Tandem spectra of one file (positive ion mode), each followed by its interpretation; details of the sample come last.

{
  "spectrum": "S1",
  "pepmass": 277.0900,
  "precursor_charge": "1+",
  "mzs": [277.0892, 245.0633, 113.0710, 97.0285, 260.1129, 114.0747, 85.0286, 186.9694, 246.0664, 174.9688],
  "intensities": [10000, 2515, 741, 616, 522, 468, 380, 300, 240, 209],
  "ann": ["C9H18NaO8+ precursor", "C8H14NaO7+ (loss of CH4O)", "", "C5H5O2+", "", "", "C4H5O2+", "", "", ""]
}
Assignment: Likely formula C9H18O8 ([M+Na]+, ion C9H18NaO8+). tR 0.3 min.
Possible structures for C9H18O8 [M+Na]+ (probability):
- 2-methoxy-6-(1,2,3-trihydroxypropyl)oxane-3,4,5-triol, COC1OC(C(O)C(O)CO)C(O)C(O)C1O, p=0.10
- COC1(CO)OC(C(O)CO)C(O)C(O)C1O (in silico), p=0.05
- something else, p=0.85

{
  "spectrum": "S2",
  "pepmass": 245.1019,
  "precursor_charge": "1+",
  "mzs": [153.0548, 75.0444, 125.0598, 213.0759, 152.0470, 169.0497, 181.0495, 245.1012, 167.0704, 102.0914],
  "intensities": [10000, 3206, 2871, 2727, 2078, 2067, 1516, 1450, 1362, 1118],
  "ann": ["C8H9O3+ (loss of C3H8O3)", "C3H7O2+", "C7H9O2+", "C10H13O5+ (loss of CH4O)", "C8H8O3+•", "C8H9O4+ (loss of C3H8O2)", "C9H9O4+ (loss of C2H8O2)", "C11H17O6+ precursor", "C9H11O3+ (loss of C2H6O3)", ""]
}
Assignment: Likely formula C11H16O6 ([M+H]+, ion C11H17O6+). tR 0.5 min.

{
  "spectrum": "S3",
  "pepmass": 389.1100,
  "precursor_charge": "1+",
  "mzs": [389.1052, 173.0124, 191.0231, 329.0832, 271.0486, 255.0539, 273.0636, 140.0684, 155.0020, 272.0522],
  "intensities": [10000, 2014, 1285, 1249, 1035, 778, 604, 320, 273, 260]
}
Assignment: Unassigned. tR 0.5 min.

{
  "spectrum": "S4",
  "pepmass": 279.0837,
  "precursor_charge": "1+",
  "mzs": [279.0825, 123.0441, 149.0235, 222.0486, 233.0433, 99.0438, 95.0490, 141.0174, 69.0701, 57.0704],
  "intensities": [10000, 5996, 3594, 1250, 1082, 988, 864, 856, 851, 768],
  "ann": ["C12H16NaO6+ precursor", "C7H7O2+", "C8H5O3+", "", "C10H10NaO5+ (loss of C2H6O)", "C5H7O2+", "C6H7O+", "C6H5O4+", "C5H9+", "C4H9+"]
}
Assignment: Likely formula C12H16O6 ([M+Na]+, ion C12H16NaO6+). tR 0.5 min.

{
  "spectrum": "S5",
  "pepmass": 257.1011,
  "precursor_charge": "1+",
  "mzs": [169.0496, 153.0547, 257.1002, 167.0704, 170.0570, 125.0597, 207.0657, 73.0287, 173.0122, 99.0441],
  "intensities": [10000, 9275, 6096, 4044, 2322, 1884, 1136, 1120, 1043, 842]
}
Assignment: Unassigned. tR 0.5 min.

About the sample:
Organism: Homo sapiens
MS platform: Q Exactive
Material: arm skin swab
Time: day 4
Method: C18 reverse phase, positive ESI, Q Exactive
Extract: ethanol-water (9:1)
